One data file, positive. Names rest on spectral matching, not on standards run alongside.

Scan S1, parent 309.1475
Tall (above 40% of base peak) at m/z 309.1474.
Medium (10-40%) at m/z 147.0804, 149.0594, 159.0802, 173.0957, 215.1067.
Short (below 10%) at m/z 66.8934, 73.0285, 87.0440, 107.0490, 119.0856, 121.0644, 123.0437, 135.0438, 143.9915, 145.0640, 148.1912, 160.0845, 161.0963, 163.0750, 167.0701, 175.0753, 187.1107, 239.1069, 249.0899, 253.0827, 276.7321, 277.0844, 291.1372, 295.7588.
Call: Composition C20H21O3+; not identified further. Retention 3.1 min.
Fragment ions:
m/z 73.0285 C3H5O2+
m/z 87.0440 C4H7O2+
m/z 107.0490 C7H7O+
m/z 119.0856 C9H11+
m/z 121.0644 C8H9O+
m/z 123.0437 C7H7O2+
m/z 135.0438 C8H7O2+
m/z 145.0640 C10H9O+
m/z 147.0804 C10H11O+
m/z 149.0594 C9H9O2+
m/z 159.0802 C11H11O+
m/z 161.0963 C11H13O+
m/z 163.0750 C10H11O2+
m/z 167.0701 C9H11O3+
m/z 173.0957 C12H13O+
m/z 175.0753 C11H11O2+
m/z 187.1107 C13H15O+
m/z 215.1067 C14H15O2+ (loss of C6H6O)
m/z 239.1069 C16H15O2+ (loss of C4H6O)
m/z 249.0899 C17H13O2+ (loss of C3H8O)
m/z 291.1372 C20H19O2+ (loss of H2O)
m/z 309.1474 C20H21O3+ (precursor)

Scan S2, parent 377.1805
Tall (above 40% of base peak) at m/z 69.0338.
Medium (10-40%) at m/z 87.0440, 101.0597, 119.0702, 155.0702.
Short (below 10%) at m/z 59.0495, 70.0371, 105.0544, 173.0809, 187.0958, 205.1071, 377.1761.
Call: Likely formula C17H28O9 ([M+H]+, ion C17H29O9+). Retention 3.1 min.
Fragment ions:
m/z 59.0495 C3H7O+
m/z 69.0338 C4H5O+
m/z 87.0440 C4H7O2+
m/z 101.0597 C5H9O2+
m/z 119.0702 C5H11O3+
m/z 155.0702 C8H11O3+
m/z 173.0809 C8H13O4+
m/z 205.1071 C9H17O5+
m/z 377.1761 C17H29O9+ (precursor)
Chance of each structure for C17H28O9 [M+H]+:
COC(=O)CC(C)OC(=O)CC(C)OC(=O)CC(C)OC(=O)CC(C)O (in silico) (15%)
COC(C)CC(=O)OC(C)CC(=O)OC(C)CC(=O)OC(C)CC(=O)O (in silico) (3%)
other (82%)

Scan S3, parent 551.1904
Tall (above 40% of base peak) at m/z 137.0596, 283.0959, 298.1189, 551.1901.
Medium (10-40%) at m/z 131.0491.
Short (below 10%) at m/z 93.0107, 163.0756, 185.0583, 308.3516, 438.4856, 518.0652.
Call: No annotation. Retention 3.1 min.

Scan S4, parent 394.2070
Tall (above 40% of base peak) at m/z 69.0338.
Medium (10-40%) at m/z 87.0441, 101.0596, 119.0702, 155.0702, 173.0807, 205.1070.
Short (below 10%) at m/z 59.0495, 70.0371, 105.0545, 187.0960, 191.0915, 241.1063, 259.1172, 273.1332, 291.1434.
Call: Likely formula C17H28O9 ([M+NH4]+, ion C17H32NO9+). Class: Carboxylic acids and derivatives. Retention 3.1 min.
Fragment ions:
m/z 59.0495 C3H7O+
m/z 69.0338 C4H5O+
m/z 87.0441 C4H7O2+
m/z 101.0596 C5H9O2+
m/z 119.0702 C5H11O3+
m/z 155.0702 C8H11O3+
m/z 173.0807 C8H13O4+
m/z 187.0960 C9H15O4+
m/z 205.1070 C9H17O5+
m/z 259.1172 C12H19O6+
m/z 291.1434 C13H23O7+
Chance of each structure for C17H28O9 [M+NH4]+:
COC(=O)CC(C)OC(=O)CC(C)OC(=O)CC(C)OC(=O)CC(C)O (in silico) (18%)
other (82%)

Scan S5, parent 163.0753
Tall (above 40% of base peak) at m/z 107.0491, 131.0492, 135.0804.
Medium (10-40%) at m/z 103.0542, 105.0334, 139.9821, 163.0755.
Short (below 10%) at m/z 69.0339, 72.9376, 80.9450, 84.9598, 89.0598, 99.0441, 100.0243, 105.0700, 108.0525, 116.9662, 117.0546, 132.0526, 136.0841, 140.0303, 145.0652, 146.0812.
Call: Composition C10H11O2+; not identified further. May be an in-source fragment. Retention 3.1 min.
Fragment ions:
m/z 103.0542 C8H7+ (loss of C2H4O2)
m/z 105.0334 C7H5O+ (loss of C3H6O)
m/z 107.0491 C7H7O+ (loss of C3H4O)
m/z 131.0492 C9H7O+ (loss of CH4O)
m/z 135.0804 C9H11O+ (loss of CO)
m/z 163.0755 C10H11O2+ (precursor)

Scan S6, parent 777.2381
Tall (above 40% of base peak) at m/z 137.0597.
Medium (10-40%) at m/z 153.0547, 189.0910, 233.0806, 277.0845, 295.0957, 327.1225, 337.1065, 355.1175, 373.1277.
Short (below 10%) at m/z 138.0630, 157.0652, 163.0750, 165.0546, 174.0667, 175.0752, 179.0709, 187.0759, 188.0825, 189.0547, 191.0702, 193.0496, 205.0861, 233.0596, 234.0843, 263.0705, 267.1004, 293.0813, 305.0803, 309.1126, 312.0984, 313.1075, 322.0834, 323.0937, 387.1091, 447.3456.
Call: Not annotated. Retention 3.1 min.

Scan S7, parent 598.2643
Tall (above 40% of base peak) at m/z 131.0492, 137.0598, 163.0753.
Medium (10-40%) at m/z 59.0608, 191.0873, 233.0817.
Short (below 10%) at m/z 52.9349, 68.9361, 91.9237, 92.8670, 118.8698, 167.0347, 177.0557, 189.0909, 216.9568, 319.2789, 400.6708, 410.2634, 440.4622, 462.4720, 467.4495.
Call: No annotation. Retention 3.2 min.

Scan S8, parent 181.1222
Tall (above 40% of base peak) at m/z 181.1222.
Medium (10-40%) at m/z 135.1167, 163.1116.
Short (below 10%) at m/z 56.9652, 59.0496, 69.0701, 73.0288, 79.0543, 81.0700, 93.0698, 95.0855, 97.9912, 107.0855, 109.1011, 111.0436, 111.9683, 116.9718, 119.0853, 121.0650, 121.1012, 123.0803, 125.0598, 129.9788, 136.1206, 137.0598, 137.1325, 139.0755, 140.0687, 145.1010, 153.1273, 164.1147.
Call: Level 2: Dihydroactinidiolide | C11H16O2 | [M+H]+ | CC1(C)CCCC2(C)OC(=O)C=C12 Stereochemistry is not determined. Retention 3.2 min.
Fragment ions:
m/z 59.0496 C3H7O+
m/z 69.0701 C5H9+
m/z 79.0543 C6H7+
m/z 81.0700 C6H9+
m/z 93.0698 C7H9+ (loss of C4H8O2)
m/z 95.0855 C7H11+ (loss of C4H6O2)
m/z 107.0855 C8H11+ (loss of C3H6O2)
m/z 109.1011 C8H13+ (loss of C3H4O2)
m/z 111.0436 C6H7O2+ (loss of C5H10)
m/z 119.0853 C9H11+ (loss of C2H6O2)
m/z 121.0650 C8H9O+ (loss of C3H8O)
m/z 121.1012 C9H13+ (loss of C2H4O2)
m/z 123.0803 C8H11O+ (loss of C3H6O)
m/z 125.0598 C7H9O2+ (loss of C4H8)
m/z 135.1167 C10H15+ (loss of CH2O2)
m/z 137.1325 C10H17+ (loss of CO2)
m/z 139.0755 C8H11O2+ (loss of C3H6)
m/z 145.1010 C11H13+ (loss of 2 H2O)
m/z 153.1273 C10H17O+ (loss of CO)
m/z 163.1116 C11H15O+ (loss of H2O)
m/z 181.1222 C11H17O2+ (precursor)

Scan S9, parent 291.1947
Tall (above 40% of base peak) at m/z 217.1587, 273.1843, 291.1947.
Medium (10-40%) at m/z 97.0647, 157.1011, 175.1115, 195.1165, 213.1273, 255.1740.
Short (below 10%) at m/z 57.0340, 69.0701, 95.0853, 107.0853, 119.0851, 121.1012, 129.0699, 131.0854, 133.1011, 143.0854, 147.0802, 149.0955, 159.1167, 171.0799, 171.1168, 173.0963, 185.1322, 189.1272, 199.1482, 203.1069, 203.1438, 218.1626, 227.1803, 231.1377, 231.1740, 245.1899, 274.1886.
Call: Composition C18H27O3+; not identified further. Retention 3.2 min.
Fragment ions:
m/z 57.0340 C3H5O+
m/z 69.0701 C5H9+
m/z 95.0853 C7H11+
m/z 97.0647 C6H9O+
m/z 107.0853 C8H11+
m/z 119.0851 C9H11+
m/z 121.1012 C9H13+
m/z 129.0699 C10H9+
m/z 131.0854 C10H11+
m/z 133.1011 C10H13+
m/z 143.0854 C11H11+
m/z 147.0802 C10H11O+
m/z 149.0955 C10H13O+
m/z 157.1011 C12H13+
m/z 159.1167 C12H15+
m/z 171.1168 C13H15+
m/z 173.0963 C12H13O+
m/z 175.1115 C12H15O+
m/z 185.1322 C14H17+
m/z 189.1272 C13H17O+
m/z 195.1165 C15H15+ (loss of C3H12O3)
m/z 199.1482 C15H19+ (loss of C3H8O3)
m/z 203.1069 C13H15O2+ (loss of C5H12O)
m/z 203.1438 C14H19O+ (loss of C4H8O2)
m/z 213.1273 C15H17O+ (loss of C3H10O2)
m/z 217.1587 C15H21O+ (loss of C3H6O2)
m/z 227.1803 C17H23+ (loss of CH2O2 + H2O)
m/z 231.1377 C15H19O2+ (loss of C3H8O)
m/z 231.1740 C16H23O+ (loss of C2H4O2)
m/z 245.1899 C17H25O+ (loss of CH2O2)
m/z 255.1740 C18H23O+ (loss of 2 H2O)
m/z 273.1843 C18H25O2+ (loss of H2O)
m/z 291.1947 C18H27O3+ (precursor)

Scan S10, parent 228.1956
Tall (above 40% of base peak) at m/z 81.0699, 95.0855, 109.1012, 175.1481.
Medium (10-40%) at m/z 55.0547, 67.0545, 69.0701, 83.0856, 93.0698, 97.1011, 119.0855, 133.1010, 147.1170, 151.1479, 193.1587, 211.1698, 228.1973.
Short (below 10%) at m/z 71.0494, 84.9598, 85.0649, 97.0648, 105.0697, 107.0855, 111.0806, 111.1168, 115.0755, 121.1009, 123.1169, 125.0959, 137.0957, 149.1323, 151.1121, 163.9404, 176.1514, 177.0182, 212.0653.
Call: Composition C13H26NO2+; not identified further. Class: Fatty Acyls. Retention 3.2 min.
Fragment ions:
m/z 55.0547 C4H7+
m/z 67.0545 C5H7+
m/z 69.0701 C5H9+
m/z 71.0494 C4H7O+
m/z 81.0699 C6H9+
m/z 83.0856 C6H11+
m/z 85.0649 C5H9O+
m/z 93.0698 C7H9+
m/z 95.0855 C7H11+
m/z 97.0648 C6H9O+
m/z 97.1011 C7H13+
m/z 105.0697 C8H9+
m/z 107.0855 C8H11+
m/z 109.1012 C8H13+
m/z 111.0806 C7H11O+
m/z 111.1168 C8H15+
m/z 115.0755 C6H11O2+
m/z 119.0855 C9H11+
m/z 121.1009 C9H13+
m/z 123.1169 C9H15+
m/z 125.0959 C8H13O+
m/z 133.1010 C10H13+ (loss of C3H13NO2)
m/z 147.1170 C11H15+ (loss of C2H11NO2)
m/z 149.1323 C11H17+ (loss of C2H9NO2)
m/z 151.1121 C10H15O+ (loss of C3H11NO)
m/z 151.1479 C11H19+ (loss of C2H7NO2)
m/z 175.1481 C13H19+ (loss of 2 H2O + NH3)
m/z 193.1587 C13H21O+ (loss of H2O + NH3)
m/z 211.1698 C13H23O2+ (loss of NH3)
m/z 228.1973 C13H26NO2+ (precursor)

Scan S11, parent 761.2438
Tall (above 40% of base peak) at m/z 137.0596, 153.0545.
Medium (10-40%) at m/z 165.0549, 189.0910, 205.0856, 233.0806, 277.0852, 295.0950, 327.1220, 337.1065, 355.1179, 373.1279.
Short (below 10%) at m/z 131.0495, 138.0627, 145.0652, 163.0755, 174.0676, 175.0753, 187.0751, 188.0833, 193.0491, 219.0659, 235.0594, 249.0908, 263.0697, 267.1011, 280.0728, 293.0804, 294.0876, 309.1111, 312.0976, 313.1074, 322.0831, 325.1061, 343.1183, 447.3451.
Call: Unknown. Retention 3.2 min.

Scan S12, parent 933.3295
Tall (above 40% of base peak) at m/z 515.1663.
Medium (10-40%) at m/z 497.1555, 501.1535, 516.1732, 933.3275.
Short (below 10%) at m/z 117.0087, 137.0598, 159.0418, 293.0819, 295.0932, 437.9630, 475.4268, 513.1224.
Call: Unknown. Retention 3.3 min.

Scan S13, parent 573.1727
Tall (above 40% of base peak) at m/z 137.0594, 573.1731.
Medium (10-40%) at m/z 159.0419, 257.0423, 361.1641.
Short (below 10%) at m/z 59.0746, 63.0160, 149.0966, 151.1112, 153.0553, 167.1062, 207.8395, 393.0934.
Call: Composition C30H30NaO10+; not identified further. This ion alone may not settle the call. Retention 3.3 min.
Fragment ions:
m/z 137.0594 C8H9O2+
m/z 149.0966 C10H13O+
m/z 151.1112 C10H15O+
m/z 153.0553 C8H9O3+
m/z 159.0419 C8H8NaO2+
m/z 167.1062 C10H15O2+
m/z 257.0423 C12H10NaO5+
m/z 393.0934 C20H18NaO7+
m/z 573.1731 C30H30NaO10+ (precursor)

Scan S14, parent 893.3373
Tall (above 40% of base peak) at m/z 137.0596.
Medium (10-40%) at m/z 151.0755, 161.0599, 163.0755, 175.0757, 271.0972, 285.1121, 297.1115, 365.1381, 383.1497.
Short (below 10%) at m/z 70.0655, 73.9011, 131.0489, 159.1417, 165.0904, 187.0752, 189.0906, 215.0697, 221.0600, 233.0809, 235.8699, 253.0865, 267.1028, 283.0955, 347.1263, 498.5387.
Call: Not annotated. Retention 3.4 min.

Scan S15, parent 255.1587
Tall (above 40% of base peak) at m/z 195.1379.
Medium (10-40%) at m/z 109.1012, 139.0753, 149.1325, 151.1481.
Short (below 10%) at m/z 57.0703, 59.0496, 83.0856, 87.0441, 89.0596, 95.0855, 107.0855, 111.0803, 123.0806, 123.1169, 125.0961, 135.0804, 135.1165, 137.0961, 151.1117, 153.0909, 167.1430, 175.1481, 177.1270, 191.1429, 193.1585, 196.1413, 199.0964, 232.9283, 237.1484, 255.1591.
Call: Composition C14H23O4+; not identified further. Retention 3.4 min.
Fragment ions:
m/z 57.0703 C4H9+
m/z 95.0855 C7H11+
m/z 109.1012 C8H13+
m/z 137.0961 C9H13O+
m/z 139.0753 C8H11O2+
m/z 149.1325 C11H17+
m/z 151.1481 C11H19+
m/z 167.1430 C11H19O+ (loss of C3H4O3)
m/z 191.1429 C13H19O+ (loss of CH2O2 + H2O)
m/z 193.1585 C13H21O+ (loss of CH2O3)
m/z 195.1379 C12H19O2+ (loss of C2H4O2)
m/z 255.1591 C14H23O4+ (precursor)

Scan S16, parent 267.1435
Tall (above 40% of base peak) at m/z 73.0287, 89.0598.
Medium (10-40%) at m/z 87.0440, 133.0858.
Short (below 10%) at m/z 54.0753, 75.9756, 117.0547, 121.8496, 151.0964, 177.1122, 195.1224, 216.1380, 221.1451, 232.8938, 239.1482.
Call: Likely formula C11H22O7 ([M+H]+, ion C11H23O7+). Class: Carboxylic acids and derivatives. Retention 3.4 min.
Fragment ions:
m/z 73.0287 C3H5O2+
m/z 87.0440 C4H7O2+
m/z 89.0598 C4H9O2+
m/z 133.0858 C6H13O3+
m/z 195.1224 C8H19O5+ (loss of C3H4O2)
m/z 239.1482 C10H23O6+ (loss of CO)
Chance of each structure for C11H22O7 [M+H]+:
O=COCCOCCOCCOCCOCCO (in silico) (22%)
other (78%)

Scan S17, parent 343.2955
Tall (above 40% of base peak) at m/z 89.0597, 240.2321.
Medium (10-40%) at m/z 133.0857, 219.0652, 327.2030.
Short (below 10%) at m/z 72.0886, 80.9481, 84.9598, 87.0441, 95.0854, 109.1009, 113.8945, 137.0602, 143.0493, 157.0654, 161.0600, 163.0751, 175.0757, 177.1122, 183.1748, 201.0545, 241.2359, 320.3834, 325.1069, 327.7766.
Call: Composition C19H39N2O3+; not identified further. Retention 3.4 min.
Fragment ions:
m/z 87.0441 C4H7O2+
m/z 240.2321 C15H30NO+

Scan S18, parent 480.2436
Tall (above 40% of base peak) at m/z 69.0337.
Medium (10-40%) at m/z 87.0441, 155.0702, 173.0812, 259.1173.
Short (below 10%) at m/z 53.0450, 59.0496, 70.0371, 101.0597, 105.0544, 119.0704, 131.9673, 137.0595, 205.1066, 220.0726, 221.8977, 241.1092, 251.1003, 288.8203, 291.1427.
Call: Likely formula C21H34O11 ([M+NH4]+, ion C21H38NO11+). Class: Carboxylic acids and derivatives. Retention 3.4 min.
Fragment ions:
m/z 69.0337 C4H5O+
m/z 87.0441 C4H7O2+
m/z 101.0597 C5H9O2+
m/z 119.0704 C5H11O3+
m/z 137.0595 C8H9O2+
m/z 155.0702 C8H11O3+
m/z 173.0812 C8H13O4+
m/z 205.1066 C9H17O5+
m/z 259.1173 C12H19O6+
m/z 291.1427 C13H23O7+
Chance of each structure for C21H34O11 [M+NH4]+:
COC(=O)CC(C)OC(=O)CC(C)OC(=O)CC(C)OC(=O)CC(C)OC(=O)CC(C)O (in silico) (20%)
other (80%)

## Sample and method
Source given for the study: environmental samples
Acquired on: Q Exactive
Preparation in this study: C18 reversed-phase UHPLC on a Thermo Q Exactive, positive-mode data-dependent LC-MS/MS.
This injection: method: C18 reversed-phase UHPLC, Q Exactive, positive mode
Project: EMP 500 Metabolomics
Tags: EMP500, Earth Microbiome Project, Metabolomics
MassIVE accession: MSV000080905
